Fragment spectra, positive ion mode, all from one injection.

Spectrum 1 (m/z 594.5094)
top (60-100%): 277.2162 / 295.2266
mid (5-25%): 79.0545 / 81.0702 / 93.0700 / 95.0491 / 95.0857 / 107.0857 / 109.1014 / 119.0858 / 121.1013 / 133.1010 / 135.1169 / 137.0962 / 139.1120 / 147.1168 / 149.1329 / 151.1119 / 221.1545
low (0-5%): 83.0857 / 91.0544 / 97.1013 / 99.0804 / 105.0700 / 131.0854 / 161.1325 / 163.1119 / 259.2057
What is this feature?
Ion C36H68NO5+, likely [M+NH4]+ of C36H64O5; structure open. RT = 1269 s.
Peak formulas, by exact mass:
  79.0545: C6H7+
  81.0702: C6H9+
  91.0544: C7H7+
  93.0700: C7H9+
  95.0491: C6H7O+
  95.0857: C7H11+
  107.0857: C8H11+
  109.1014: C8H13+
  119.0858: C9H11+
  121.1013: C9H13+
  133.1010: C10H13+
  135.1169: C10H15+
  137.0962: C9H13O+
  139.1120: C9H15O+
  147.1168: C11H15+
  149.1329: C11H17+
  151.1119: C10H15O+
  221.1545: C14H21O2+
  259.2057: C18H27O+
  277.2162: C18H29O2+
  295.2266: C18H31O3+

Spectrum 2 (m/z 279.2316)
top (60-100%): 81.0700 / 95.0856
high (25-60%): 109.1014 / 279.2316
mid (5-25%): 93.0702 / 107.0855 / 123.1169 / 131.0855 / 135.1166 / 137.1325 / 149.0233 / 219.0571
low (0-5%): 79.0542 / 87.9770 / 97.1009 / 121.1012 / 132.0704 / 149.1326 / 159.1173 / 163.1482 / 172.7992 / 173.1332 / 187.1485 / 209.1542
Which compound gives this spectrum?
The ion is C18H31O2+. RT = 1278 s.
Peak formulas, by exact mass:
  81.0700: C6H9+ (loss of C12H22O2)
  93.0702: C7H9+ (loss of C11H22O2)
  95.0856: C7H11+ (loss of C11H20O2)
  107.0855: C8H11+ (loss of C10H20O2)
  109.1014: C8H13+ (loss of C10H18O2)
  121.1012: C9H13+ (loss of C9H18O2)
  123.1169: C9H15+ (loss of C9H16O2)
  131.0855: C10H11+ (loss of C8H20O2)
  135.1166: C10H15+ (loss of C8H16O2)
  137.1325: C10H17+ (loss of C8H14O2)
  279.2316: C18H31O2+ precursor

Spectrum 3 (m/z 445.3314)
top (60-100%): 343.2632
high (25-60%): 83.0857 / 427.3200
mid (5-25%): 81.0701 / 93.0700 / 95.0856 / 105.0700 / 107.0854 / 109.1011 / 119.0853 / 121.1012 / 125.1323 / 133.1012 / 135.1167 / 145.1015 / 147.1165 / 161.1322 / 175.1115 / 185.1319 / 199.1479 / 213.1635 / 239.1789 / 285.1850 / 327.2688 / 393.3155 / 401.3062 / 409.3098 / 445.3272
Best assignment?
The ion is C28H45O4+. RT = 1271 s.
Peak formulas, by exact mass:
  81.0701: C6H9+
  83.0857: C6H11+
  93.0700: C7H9+
  95.0856: C7H11+
  105.0700: C8H9+
  107.0854: C8H11+
  109.1011: C8H13+
  119.0853: C9H11+
  121.1012: C9H13+
  125.1323: C9H17+
  133.1012: C10H13+
  135.1167: C10H15+
  145.1015: C11H13+
  147.1165: C11H15+
  161.1322: C12H17+
  175.1115: C12H15O+
  185.1319: C14H17+
  199.1479: C15H19+
  213.1635: C16H21+
  239.1789: C18H23+
  285.1850: C19H25O2+ (loss of C9H20O2)
  327.2688: C23H35O+ (loss of C5H10O3)
  343.2632: C23H35O2+ (loss of C5H10O2)
  401.3062: C26H41O3+ (loss of C2H4O)
  409.3098: C28H41O2+ (loss of 2 H2O)
  427.3200: C28H43O3+ (loss of H2O)
  445.3272: C28H45O4+ precursor

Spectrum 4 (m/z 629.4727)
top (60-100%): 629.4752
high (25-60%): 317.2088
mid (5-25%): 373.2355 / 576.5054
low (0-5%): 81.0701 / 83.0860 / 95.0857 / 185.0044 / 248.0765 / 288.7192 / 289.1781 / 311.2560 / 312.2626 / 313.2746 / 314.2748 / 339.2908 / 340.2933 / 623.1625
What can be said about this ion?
Tentative composition C37H66NaO6+. RT = 1271 s.
Peak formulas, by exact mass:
  81.0701: C6H9+
  95.0857: C7H11+
  311.2560: C17H36NaO3+
  313.2746: C19H37O3+
  317.2088: C18H30NaO3+
  339.2908: C21H39O3+
  373.2355: C21H34NaO4+
  629.4752: C37H66NaO6+ precursor

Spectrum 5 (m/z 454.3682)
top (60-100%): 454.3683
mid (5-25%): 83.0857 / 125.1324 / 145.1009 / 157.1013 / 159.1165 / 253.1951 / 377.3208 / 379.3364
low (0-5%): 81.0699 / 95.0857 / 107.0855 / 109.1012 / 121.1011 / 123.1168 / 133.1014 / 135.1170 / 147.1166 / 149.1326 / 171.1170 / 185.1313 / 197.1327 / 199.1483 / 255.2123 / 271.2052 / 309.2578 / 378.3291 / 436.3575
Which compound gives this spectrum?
Tentative composition C30H48NO2+. RT = 1272 s.
Peak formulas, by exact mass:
  81.0699: C6H9+
  83.0857: C6H11+
  95.0857: C7H11+
  107.0855: C8H11+
  109.1012: C8H13+
  121.1011: C9H13+
  123.1168: C9H15+
  125.1324: C9H17+
  133.1014: C10H13+
  135.1170: C10H15+
  145.1009: C11H13+
  147.1166: C11H15+
  149.1326: C11H17+
  157.1013: C12H13+
  159.1165: C12H15+
  171.1170: C13H15+
  197.1327: C15H17+
  199.1483: C15H19+
  253.1951: C19H25+
  271.2052: C19H27O+ (loss of C11H21NO)
  309.2578: C23H33+ (loss of C7H15NO2)
  377.3208: C28H41+ (loss of C2H7NO2)
  379.3364: C28H43+ (loss of C2H5NO2)
  436.3575: C30H46NO+ (loss of H2O)
  454.3683: C30H48NO2+ precursor

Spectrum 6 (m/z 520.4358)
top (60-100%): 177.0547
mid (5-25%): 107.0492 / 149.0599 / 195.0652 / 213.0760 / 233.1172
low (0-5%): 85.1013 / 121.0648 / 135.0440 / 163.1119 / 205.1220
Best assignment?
Ion C32H58NO4+, likely [M+NH4]+ of C32H54O4; structure open. RT = 1288 s.
Peak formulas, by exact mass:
  85.1013: C6H13+
  107.0492: C7H7O+
  149.0599: C9H9O2+
  177.0547: C10H9O3+
  195.0652: C10H11O4+
  233.1172: C14H17O3+

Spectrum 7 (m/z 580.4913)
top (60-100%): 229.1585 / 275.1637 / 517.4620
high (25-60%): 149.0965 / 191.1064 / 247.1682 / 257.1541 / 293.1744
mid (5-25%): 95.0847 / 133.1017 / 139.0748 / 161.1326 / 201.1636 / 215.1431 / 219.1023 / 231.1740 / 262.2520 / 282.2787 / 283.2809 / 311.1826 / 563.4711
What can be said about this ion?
The ion is C35H66NO5+. RT = 1292 s.
Peak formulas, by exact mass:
  95.0847: C7H11+
  133.1017: C10H13+
  139.0748: C8H11O2+
  149.0965: C10H13O+
  161.1326: C12H17+
  191.1064: C12H15O2+
  201.1636: C15H21+
  215.1431: C15H19O+
  219.1023: C13H15O3+
  229.1585: C16H21O+
  231.1740: C16H23O+
  247.1682: C16H23O2+
  257.1541: C17H21O2+
  262.2520: C18H32N+
  275.1637: C17H23O3+
  282.2787: C18H36NO+
  293.1744: C17H25O4+
  517.4620: C34H61O3+ (loss of CH5NO2)

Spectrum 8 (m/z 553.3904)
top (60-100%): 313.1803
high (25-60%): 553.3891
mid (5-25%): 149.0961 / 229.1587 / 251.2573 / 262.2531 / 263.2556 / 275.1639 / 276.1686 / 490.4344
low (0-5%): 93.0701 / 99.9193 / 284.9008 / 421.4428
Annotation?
Ion C30H58NaO5S+, likely [M+Na]+ of C30H58O5S; structure open. Class: Carboxylic acids and derivatives. This ion alone may not settle the call. RT = 1263 s.
Peak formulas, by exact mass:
  93.0701: C7H9+
  149.0961: C10H13O+
  229.1587: C16H21O+
  313.1803: C15H30NaO3S+
  553.3891: C30H58NaO5S+ precursor

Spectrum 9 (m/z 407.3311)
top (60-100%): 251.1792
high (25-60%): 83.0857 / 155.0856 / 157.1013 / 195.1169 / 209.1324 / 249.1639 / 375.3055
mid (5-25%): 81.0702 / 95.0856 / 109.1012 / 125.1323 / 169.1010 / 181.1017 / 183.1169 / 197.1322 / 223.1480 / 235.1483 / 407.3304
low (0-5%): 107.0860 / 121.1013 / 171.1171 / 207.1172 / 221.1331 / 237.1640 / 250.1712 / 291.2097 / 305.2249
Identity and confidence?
The ion is C29H43O+. RT = 1281 s.
Peak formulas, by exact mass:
  81.0702: C6H9+
  83.0857: C6H11+
  95.0856: C7H11+
  109.1012: C8H13+
  121.1013: C9H13+
  125.1323: C9H17+
  155.0856: C12H11+
  157.1013: C12H13+
  169.1010: C13H13+
  181.1017: C14H13+
  183.1169: C14H15+
  195.1169: C15H15+
  197.1322: C15H17+
  207.1172: C16H15+
  209.1324: C16H17+ (loss of C13H26O)
  221.1331: C17H17+ (loss of C12H26O)
  223.1480: C17H19+ (loss of C12H24O)
  235.1483: C18H19+ (loss of C11H24O)
  249.1639: C19H21+ (loss of C10H22O)
  251.1792: C19H23+ (loss of C10H20O)
  291.2097: C22H27+ (loss of C7H16O)
  375.3055: C28H39+ (loss of CH4O)
  407.3304: C29H43O+ precursor

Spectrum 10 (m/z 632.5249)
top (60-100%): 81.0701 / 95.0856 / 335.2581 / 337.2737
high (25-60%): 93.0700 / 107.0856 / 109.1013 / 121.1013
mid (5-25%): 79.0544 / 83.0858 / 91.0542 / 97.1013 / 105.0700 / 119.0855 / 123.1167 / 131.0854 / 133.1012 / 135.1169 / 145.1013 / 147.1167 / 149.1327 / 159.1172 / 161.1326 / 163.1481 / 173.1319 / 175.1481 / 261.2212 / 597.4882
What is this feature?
Level 3: DG 18:2_18:3 | C39H66O5 | [M+NH4]+. RT = 1285 s.
Peak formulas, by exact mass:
  79.0544: C6H7+
  81.0701: C6H9+
  83.0858: C6H11+
  91.0542: C7H7+
  93.0700: C7H9+
  95.0856: C7H11+
  97.1013: C7H13+
  105.0700: C8H9+
  107.0856: C8H11+
  109.1013: C8H13+
  119.0855: C9H11+
  121.1013: C9H13+
  123.1167: C9H15+
  131.0854: C10H11+
  133.1012: C10H13+
  135.1169: C10H15+
  145.1013: C11H13+
  147.1167: C11H15+
  149.1327: C11H17+
  159.1172: C12H15+
  161.1326: C12H17+
  163.1481: C12H19+
  173.1319: C13H17+
  175.1481: C13H19+
  261.2212: C18H29O+
  335.2581: C21H35O3+
  337.2737: C21H37O3+
  597.4882: C39H65O4+ (loss of H2O + NH3)

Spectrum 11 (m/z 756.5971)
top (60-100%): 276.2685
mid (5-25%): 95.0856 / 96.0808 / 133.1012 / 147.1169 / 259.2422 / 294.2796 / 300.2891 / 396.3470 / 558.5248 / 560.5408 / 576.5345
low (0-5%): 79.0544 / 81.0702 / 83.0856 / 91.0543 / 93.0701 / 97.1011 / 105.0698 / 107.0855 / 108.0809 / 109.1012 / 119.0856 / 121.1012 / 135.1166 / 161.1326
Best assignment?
Ion C43H82NO9+, likely [M+H]+ of C43H81NO9; structure open. Class: Sphingolipids. RT = 1275 s.
Peak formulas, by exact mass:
  79.0544: C6H7+
  81.0702: C6H9+
  93.0701: C7H9+
  95.0856: C7H11+
  96.0808: C6H10N+
  105.0698: C8H9+
  107.0855: C8H11+
  119.0856: C9H11+
  133.1012: C10H13+
  135.1166: C10H15+
  147.1169: C11H15+
  259.2422: C19H31+
  276.2685: C19H34N+
  294.2796: C19H36NO+
  300.2891: C18H38NO2+
  396.3470: C24H46NO3+
  558.5248: C37H68NO2+ (loss of C6H14O7)
  560.5408: C37H70NO2+ (loss of C6H12O7)
  576.5345: C37H70NO3+ (loss of C6H12O6)

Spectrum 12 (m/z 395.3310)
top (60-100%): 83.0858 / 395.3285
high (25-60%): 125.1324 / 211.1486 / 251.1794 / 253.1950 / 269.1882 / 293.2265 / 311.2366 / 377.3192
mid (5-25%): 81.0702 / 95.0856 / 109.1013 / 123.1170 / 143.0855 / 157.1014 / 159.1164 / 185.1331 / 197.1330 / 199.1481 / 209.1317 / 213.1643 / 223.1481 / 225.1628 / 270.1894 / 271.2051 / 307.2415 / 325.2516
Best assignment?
Not annotated. RT = 1273 s

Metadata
Sample origin: Fusarium culmorum
Mass spectrometer: Q-Exactive
Study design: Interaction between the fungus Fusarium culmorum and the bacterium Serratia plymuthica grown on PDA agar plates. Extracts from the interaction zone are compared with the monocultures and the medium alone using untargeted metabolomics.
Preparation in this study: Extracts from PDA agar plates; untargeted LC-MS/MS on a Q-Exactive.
Medium: PDA agar
Treatment: monoculture
Title: Fusarium - Serratia Interaction
Keywords: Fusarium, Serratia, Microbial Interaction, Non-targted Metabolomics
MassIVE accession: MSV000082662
